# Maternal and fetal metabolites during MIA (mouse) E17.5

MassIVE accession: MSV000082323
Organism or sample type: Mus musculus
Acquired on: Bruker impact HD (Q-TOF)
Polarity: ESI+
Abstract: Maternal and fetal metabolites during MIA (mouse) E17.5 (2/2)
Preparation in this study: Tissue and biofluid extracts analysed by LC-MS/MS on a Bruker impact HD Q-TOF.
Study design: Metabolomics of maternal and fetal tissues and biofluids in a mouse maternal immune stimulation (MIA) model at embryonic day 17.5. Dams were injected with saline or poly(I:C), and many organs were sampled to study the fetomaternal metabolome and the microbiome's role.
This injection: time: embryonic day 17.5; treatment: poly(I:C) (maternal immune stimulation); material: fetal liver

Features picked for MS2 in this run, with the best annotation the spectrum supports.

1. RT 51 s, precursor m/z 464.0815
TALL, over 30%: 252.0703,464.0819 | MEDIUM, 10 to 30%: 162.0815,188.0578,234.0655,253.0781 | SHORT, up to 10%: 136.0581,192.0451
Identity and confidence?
Fragment formulas: 253.0781 C6H13N4O7+, 234.0655 C7H13N3O4P+, 188.0578 C8H6N5O+. Formula C14H18N5O11P, ion [M+H]+. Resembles 2-[[9-[(2S,3S,4R,5R)-3,4-dihydroxy-5-(phosphonooxymethyl)oxolan-2-yl]purin-6-yl]amino]butanedioic acid (O=C(O)CC(Nc1ncnc2c1ncn2C1OC(COP(=O)(O)O)C(O)C1O)C(=O)O) but not peak for peak; possibly an isomer. Class: Purine nucleotides.

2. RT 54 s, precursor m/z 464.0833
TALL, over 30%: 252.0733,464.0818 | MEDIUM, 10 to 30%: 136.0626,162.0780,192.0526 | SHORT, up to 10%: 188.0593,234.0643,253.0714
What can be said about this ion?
Peaks explained: 192.0526 C7H6N5O2+, 162.0780 C7H8N5+. Level 3: C14H18N5O11P | [M+H]+ | 2-[[9-[(2S,3S,4R,5R)-3,4-dihydroxy-5-(phosphonooxymethyl)oxolan-2-yl]purin-6-yl]amino]butanedioic acid or isomer | O=C(O)CC(Nc1ncnc2c1ncn2C1OC(COP(=O)(O)O)C(O)C1O)C(=O)O. Compound class: Nucleosides, nucleotides, and analogues / Purine nucleotides.

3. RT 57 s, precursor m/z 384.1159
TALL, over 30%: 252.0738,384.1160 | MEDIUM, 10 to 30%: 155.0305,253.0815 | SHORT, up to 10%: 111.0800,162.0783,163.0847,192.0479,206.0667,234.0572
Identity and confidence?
Level 3: C14H17N5O8 | [M+H]+ | S-N6-succinyladenosine or isomer | O=C(O)CC(Nc1ncnc2c1ncn2C1OC(CO)C(O)C1O)C(=O)O. Compound class: Nucleosides, nucleotides, and analogues > Purine nucleosides.

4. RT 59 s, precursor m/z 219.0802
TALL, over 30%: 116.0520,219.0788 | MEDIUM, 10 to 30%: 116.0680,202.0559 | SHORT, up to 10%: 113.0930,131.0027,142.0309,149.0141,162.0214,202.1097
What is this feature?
Unknown.

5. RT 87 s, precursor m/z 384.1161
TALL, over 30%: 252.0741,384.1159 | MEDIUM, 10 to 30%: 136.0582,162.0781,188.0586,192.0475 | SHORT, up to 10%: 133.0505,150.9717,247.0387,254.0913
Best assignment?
C14H17N5O8, [M+H]+: S-N6-succinyladenosine or an isomer (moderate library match). O=C(O)CC(Nc1ncnc2c1ncn2C1OC(CO)C(O)C1O)C(=O)O. Class: Nucleosides, nucleotides, and analogues > Purine nucleosides.

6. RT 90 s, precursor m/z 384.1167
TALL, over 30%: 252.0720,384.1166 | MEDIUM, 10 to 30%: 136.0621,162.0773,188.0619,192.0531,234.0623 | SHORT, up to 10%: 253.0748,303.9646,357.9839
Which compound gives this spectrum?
[M+H]+ of C14H17N5O8. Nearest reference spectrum S-N6-succinyladenosine, O=C(O)CC(Nc1ncnc2c1ncn2C1OC(CO)C(O)C1O)C(=O)O; the fit is partial, so an isomer is as likely. Class: Nucleosides, nucleotides, and analogues > Purine nucleosides.

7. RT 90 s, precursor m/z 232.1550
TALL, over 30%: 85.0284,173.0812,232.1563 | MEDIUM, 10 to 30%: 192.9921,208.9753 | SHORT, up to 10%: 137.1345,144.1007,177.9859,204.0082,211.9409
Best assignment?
The ion is C11H22NO4+.

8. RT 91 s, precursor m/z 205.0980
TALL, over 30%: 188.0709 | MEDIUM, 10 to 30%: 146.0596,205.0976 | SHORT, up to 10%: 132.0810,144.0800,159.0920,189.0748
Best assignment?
Neutral losses: H3N (ammonia) to 188.0709. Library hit: Tryptophan; C11H12N2O2; [M+H]+; NC(Cc1c[nH]c2ccccc12)C(=O)O. Could also be O=C(O)CNCc1c[nH]c2ccccc12. Belongs to Indoles and derivatives.

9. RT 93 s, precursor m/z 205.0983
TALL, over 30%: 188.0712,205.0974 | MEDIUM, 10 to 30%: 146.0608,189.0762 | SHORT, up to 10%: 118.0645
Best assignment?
Neutral losses: H3N (ammonia) to 188.0712. C11H12N2O2, seen as [M+H]+. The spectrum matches Tryptophan, NC(Cc1c[nH]c2ccccc12)C(=O)O (MSI level 2). Ambiguous: O=C(O)CNCc1c[nH]c2ccccc12 fits too. Belongs to Indoles and derivatives.

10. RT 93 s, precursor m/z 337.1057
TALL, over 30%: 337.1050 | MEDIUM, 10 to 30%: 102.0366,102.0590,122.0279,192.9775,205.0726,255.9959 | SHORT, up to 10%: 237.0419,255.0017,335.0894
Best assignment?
No annotation.

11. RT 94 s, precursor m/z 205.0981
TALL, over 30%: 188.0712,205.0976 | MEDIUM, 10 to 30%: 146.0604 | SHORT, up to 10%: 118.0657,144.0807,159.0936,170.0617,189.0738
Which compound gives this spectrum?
The precursor loses H3N (ammonia) to 188.0712. C11H12N2O2, seen as [M+H]+. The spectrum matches Tryptophan, NC(Cc1c[nH]c2ccccc12)C(=O)O (MSI level 2). The spectrum does not separate it from O=C(O)CNCc1c[nH]c2ccccc12. Class: Organoheterocyclic compounds / Indoles and derivatives.

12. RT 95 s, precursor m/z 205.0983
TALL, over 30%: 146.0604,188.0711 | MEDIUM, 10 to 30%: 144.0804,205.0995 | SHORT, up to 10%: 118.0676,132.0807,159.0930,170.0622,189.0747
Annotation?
[M+H]+ of Tryptophan (C11H12N2O2); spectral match. NC(Cc1c[nH]c2ccccc12)C(=O)O The spectrum does not separate it from O=C(O)CNCc1c[nH]c2ccccc12. Class: Organoheterocyclic compounds > Indoles and derivatives.

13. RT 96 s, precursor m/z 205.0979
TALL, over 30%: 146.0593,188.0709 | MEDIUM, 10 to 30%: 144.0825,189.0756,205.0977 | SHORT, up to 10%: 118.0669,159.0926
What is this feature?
Neutral losses: H3N (ammonia) to 188.0709, CH2O2 (formic acid (or H2O + CO)) to 159.0926. Marker ions: 159.0926 tryptophan immonium. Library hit: Tryptophan; C11H12N2O2; [M+H]+; [nH]1cc(CC(N)C(=O)O)c2ccccc12. The spectrum does not separate it from O=C(O)CNCc1c[nH]c2ccccc12. Compound class: Organoheterocyclic compounds / Indoles and derivatives.

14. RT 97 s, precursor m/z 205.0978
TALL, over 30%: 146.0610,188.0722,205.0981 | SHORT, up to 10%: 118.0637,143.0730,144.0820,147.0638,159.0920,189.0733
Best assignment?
Tryptophan, C11H12N2O2, [M+H]+, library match (level 2). SMILES NC(Cc1c[nH]c2ccccc12)C(=O)O The spectrum does not separate it from O=C(O)CNCc1c[nH]c2ccccc12. Compound class: Indoles and derivatives.

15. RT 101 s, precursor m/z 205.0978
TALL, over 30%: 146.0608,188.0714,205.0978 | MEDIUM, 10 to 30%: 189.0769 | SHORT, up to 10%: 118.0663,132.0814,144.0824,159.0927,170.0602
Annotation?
[M+H]+, C11H12N2O2, NC(Cc1c[nH]c2ccccc12)C(=O)O, Tryptophan [level 2] The spectrum does not separate it from O=C(O)CNCc1c[nH]c2ccccc12. Compound class: Organoheterocyclic compounds / Indoles and derivatives.

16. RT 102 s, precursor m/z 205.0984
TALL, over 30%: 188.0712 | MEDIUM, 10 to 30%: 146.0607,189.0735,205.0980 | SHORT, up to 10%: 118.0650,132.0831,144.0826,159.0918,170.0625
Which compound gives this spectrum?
C11H12N2O2, seen as [M+H]+. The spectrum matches Tryptophan, NC(Cc1c[nH]c2ccccc12)C(=O)O (MSI level 2). Alternative with the same formula: O=C(O)CNCc1c[nH]c2ccccc12. Compound class: Organoheterocyclic compounds / Indoles and derivatives.

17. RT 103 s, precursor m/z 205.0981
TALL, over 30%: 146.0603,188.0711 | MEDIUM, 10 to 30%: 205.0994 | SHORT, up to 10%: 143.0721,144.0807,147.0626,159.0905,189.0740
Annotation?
Putatively Tryptophan (C11H12N2O2, [M+H]+): NC(Cc1c[nH]c2ccccc12)C(=O)O Could also be O=C(O)CNCc1c[nH]c2ccccc12. (Organoheterocyclic compounds > Indoles and derivatives)

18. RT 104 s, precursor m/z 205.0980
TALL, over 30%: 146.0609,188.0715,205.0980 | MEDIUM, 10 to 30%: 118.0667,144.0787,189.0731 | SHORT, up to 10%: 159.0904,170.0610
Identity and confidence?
Assigned ions: 188.0715 C11H10NO2+, 170.0610 C11H8NO+, 146.0609 C9H8NO+. Putatively Tryptophan (C11H12N2O2, [M+H]+): c1ccc2[nH]cc(CC(N)C(=O)O)c2c1 The spectrum does not separate it from O=C(O)CNCc1c[nH]c2ccccc12. Belongs to Organoheterocyclic compounds / Indoles and derivatives.

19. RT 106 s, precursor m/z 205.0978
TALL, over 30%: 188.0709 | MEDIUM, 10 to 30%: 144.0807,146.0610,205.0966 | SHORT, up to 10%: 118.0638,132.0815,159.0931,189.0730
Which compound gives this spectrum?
Losses: H3N (ammonia) to 188.0709, CH2O2 (formic acid (or H2O + CO)) to 159.0931. Characteristic ions: 159.0931 tryptophan immonium. Neutral formula C11H12N2O2 ([M+H]+); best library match Tryptophan, SMILES NC(Cc1c[nH]c2ccccc12)C(=O)O. Ambiguous: O=C(O)CNCc1c[nH]c2ccccc12 fits too. Belongs to Organoheterocyclic compounds / Indoles and derivatives.

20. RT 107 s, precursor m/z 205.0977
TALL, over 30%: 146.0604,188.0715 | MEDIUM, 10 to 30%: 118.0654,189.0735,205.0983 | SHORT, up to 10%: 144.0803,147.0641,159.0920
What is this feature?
Peaks explained: 188.0715 C11H10NO2+, 159.0920 C10H11N2+, 146.0604 C9H8NO+, 118.0654 C8H8N+. C11H12N2O2, seen as [M+H]+. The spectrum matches Tryptophan, NC(Cc1c[nH]c2ccccc12)C(=O)O (MSI level 2). The spectrum does not separate it from O=C(O)CNCc1c[nH]c2ccccc12. Belongs to Organoheterocyclic compounds > Indoles and derivatives.

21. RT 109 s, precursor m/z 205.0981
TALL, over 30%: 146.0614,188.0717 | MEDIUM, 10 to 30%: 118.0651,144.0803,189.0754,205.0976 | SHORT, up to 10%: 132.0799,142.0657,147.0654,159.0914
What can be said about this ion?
Fragments: 188.0717 C11H10NO2+, 159.0914 C10H11N2+, 146.0614 C9H8NO+, 144.0803 C10H10N+, 142.0657 C10H8N+, 118.0651 C8H8N+. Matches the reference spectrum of Tryptophan. Formula C11H12N2O2, ion [M+H]+, structure c1[nH]c2ccccc2c1CC(N)C(=O)O. The spectrum does not separate it from O=C(O)CNCc1c[nH]c2ccccc12. Compound class: Organoheterocyclic compounds / Indoles and derivatives.

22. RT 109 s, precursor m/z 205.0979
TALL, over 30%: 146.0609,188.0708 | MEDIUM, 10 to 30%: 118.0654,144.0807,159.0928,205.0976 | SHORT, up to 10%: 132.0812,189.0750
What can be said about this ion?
Level 2: Tryptophan | C11H12N2O2 | [M+H]+ | NC(Cc1c[nH]c2ccccc12)C(=O)O The spectrum does not separate it from O=C(O)CNCc1c[nH]c2ccccc12. (Organoheterocyclic compounds > Indoles and derivatives)

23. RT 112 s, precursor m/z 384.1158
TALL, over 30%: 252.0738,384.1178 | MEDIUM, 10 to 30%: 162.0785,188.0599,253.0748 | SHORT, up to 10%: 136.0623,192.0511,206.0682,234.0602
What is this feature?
Characteristic ions: 136.0623 protonated adenine. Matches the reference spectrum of S-N6-succinyladenosine. Formula C14H17N5O8, ion [M+H]+, structure O=C(O)CC(Nc1ncnc2c1ncn2C1OC(CO)C(O)C1O)C(=O)O. Isomers are not excluded. (Purine nucleosides)

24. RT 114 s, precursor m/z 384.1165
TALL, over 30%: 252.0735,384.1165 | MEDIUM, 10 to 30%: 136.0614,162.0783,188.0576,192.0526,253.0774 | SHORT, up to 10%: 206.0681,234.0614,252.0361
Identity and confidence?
Formula C14H17N5O8, ion [M+H]+. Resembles S-N6-succinyladenosine (O=C(O)CC(Nc1ncnc2c1ncn2C1OC(CO)C(O)C1O)C(=O)O) but not peak for peak; possibly an isomer. Class: Nucleosides, nucleotides, and analogues / Purine nucleosides.

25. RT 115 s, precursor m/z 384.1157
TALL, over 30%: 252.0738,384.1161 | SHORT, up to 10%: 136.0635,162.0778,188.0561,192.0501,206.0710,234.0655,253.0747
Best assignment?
Neutral formula C14H17N5O8 ([M+H]+); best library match S-N6-succinyladenosine, SMILES n1(C2OC(CO)C(O)C2O)cnc2c(NC(CC(=O)O)C(=O)O)ncnc21. Compound class: Nucleosides, nucleotides, and analogues > Purine nucleosides.

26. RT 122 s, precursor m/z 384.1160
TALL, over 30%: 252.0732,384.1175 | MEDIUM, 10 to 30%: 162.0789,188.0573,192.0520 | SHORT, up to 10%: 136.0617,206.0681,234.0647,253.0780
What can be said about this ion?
Assigned ions: 206.0681 C8H8N5O2+, 188.0573 C8H6N5O+. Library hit: S-N6-succinyladenosine; C14H17N5O8; [M+H]+; O=C(O)CC(Nc1ncnc2c1ncn2C1OC(CO)C(O)C1O)C(=O)O. No standard was run, so an isomer is possible. Compound class: Nucleosides, nucleotides, and analogues / Purine nucleosides.

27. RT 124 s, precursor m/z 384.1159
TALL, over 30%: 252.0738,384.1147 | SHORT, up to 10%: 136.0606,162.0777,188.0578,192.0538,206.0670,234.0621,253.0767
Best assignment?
S-N6-succinyladenosine, C14H17N5O8, [M+H]+, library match (level 2). SMILES O=C(O)CC(Nc1ncnc2c1ncn2C1OC(CO)C(O)C1O)C(=O)O. Compound class: Nucleosides, nucleotides, and analogues / Purine nucleosides.

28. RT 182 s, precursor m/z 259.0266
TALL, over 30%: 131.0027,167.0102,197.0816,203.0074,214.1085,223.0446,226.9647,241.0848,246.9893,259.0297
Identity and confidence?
No annotation.

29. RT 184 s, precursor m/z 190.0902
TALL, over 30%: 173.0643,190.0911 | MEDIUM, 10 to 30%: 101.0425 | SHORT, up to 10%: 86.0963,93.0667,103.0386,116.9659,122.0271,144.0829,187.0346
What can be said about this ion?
C8H16NO2S+; most likely C8H15NO2S as [M+H]+. No structure assigned.
Ranked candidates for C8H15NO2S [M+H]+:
- Prenisteine, CC(C)=CCSCC(N)C(=O)O (9%)
- 2-amino-3-[(E)-3-methylbut-1-enyl]sulfanylpropanoic acid, CC(C)C=CSCC(N)C(=O)O (4%)
- not listed (87%)

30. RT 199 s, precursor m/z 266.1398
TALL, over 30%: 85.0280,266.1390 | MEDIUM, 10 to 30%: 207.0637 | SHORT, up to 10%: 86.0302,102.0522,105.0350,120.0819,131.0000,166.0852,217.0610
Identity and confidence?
Fragments: 120.0819 C8H10N+, 85.0280 C4H5O2+. The ion is C14H20NO4+.
